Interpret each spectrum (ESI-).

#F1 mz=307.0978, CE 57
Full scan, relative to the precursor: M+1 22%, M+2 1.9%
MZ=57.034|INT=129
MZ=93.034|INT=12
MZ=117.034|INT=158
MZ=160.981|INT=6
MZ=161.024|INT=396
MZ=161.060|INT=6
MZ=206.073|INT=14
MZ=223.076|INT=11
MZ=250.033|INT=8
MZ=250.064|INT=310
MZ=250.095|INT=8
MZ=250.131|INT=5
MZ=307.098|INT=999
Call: Ion formula C19H15O4-; adduct and structure open. Likely class: Coumarins and derivatives. Estimated probability 1.00. RT = 0.4 min.
Fragment ions: 57.034: C3H5O-; 117.034: C8H5O- (C11H10O3 lost); 161.024: C9H5O3- (C10H10O lost); 307.098: precursor

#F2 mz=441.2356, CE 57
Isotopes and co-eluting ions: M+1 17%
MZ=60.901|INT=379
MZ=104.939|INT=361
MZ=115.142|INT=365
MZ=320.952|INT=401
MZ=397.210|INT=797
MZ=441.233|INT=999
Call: No confident match or formula. RT = 2.1 min

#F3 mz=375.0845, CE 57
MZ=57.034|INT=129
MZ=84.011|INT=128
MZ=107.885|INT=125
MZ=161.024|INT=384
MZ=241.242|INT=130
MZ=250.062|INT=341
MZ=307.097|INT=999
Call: Likely formula C19H16O4 ([M-H+HCOONa]-, ion C20H16NaO6-). Likely class: Coumarins and derivatives. This ion alone may not settle the call. Estimated probability 0.93. RT = 0.4 min.
Fragment ions: 57.034: C3H5O-; 161.024: C9H5O3-; 307.097: C19H15O4- (CHNaO2 lost)

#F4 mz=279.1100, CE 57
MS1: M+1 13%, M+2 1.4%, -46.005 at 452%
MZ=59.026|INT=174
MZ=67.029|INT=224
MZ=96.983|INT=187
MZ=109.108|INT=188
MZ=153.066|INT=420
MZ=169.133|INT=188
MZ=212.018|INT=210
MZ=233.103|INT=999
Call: Ion formula C12H15N4O4-; adduct and structure open. Estimated probability 0.92. RT = 2.2 min.
Fragment ions: 67.029: C3H3N2-; 153.066: C7H9N2O2- (C5H6N2O2 lost); 233.103: C11H13N4O2- (CH2O2 lost)

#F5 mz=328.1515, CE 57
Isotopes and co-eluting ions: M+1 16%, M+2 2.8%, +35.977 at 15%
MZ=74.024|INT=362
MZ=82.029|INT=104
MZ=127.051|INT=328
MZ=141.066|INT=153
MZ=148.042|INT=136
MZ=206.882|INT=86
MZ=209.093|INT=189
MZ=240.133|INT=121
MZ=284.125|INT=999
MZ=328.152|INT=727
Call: Likely formula C14H23N3O6 ([M-H]-, ion C14H22N3O6-). Likely class: Polypeptides. Estimated probability 0.99. RT = 2.4 min.
Candidates for C14H23N3O6 [M-H]-, with the chance of each: 16% CC(C)C(NC(=O)C1CCC(=O)N1)C(=O)NC(C(=O)O)C(C)O (in silico); 84% other
Fragment ions: 74.024: C2H4NO2-; 82.029: C4H4NO-; 127.051: C5H7N2O2-; 141.066: C6H9N2O2- (C8H13NO4 lost); 209.093: C10H13N2O3- (C4H9NO3 lost); 240.133: C11H18N3O3- (C3H4O3 lost); 284.125: C12H18N3O5- (C2H4O lost); 328.152: precursor

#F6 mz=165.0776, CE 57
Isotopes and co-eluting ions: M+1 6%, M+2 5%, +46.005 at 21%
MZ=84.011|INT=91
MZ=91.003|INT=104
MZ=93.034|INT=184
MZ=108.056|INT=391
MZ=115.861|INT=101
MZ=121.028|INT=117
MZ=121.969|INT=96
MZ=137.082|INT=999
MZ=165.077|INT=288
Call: Likely formula C7H10N4O ([M-H]-, ion C7H9N4O-). Estimated probability 0.96. RT = 1.8 min.
Candidates for C7H10N4O [M-H]-, with the chance of each: 51% 4-amino-5-formamidomethyl-2-methylpyrimidine, Cc1ncc(CNC=O)c(N)n1; 49% other
Fragment ions: 108.056: C5H6N3- (C2H3NO lost); 137.082: C6H9N4- (CO lost); 165.077: precursor

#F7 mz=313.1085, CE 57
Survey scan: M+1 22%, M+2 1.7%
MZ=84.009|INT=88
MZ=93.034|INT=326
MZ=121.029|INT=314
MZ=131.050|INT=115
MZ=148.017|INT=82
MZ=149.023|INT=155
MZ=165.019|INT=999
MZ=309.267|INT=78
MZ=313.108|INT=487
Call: C18H17O5- fits the precursor and fragments; [M-H]- of C18H18O5. Structure not assigned. RT = 0.4 min.
Fragment ions: 93.034: C6H5O-; 121.029: C7H5O2- (C11H12O3 lost); 131.050: C9H7O- (C9H10O4 lost); 149.023: C8H5O3- (C10H12O2 lost); 165.019: C8H5O4- (C10H12O lost); 313.108: precursor

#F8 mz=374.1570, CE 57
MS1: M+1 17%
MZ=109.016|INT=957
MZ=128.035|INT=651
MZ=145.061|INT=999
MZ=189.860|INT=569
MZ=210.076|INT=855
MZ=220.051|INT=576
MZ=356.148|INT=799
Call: Likely formula C15H25N3O8 ([M-H]-, ion C15H24N3O8-). Estimated probability 0.97. RT = 2.8 min.
Candidates for C15H25N3O8 [M-H]-, with the chance of each: 6% Glu-Asp-Ile, CCC(C)C(NC(=O)C(CC(=O)O)NC(=O)C(N)CCC(=O)O)C(=O)O; 6% Glu-Asp-Leu, CC(C)CC(NC(=O)C(CC(=O)O)NC(=O)C(N)CCC(=O)O)C(=O)O; 88% other
Fragment ions: 128.035: C5H6NO3-; 145.061: C5H9N2O3-; 210.076: C10H12NO4- (C5H12N2O4 lost)

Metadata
MS platform: Thermo Q Exactive HF hybrid Orbitrap
Run details: medium: Brain Heart Infusion; run type: medium control; material: bacterial growth medium; dose: 20 µM; treatment: Warfarinsodium; sample source: bacterial growth media
Study: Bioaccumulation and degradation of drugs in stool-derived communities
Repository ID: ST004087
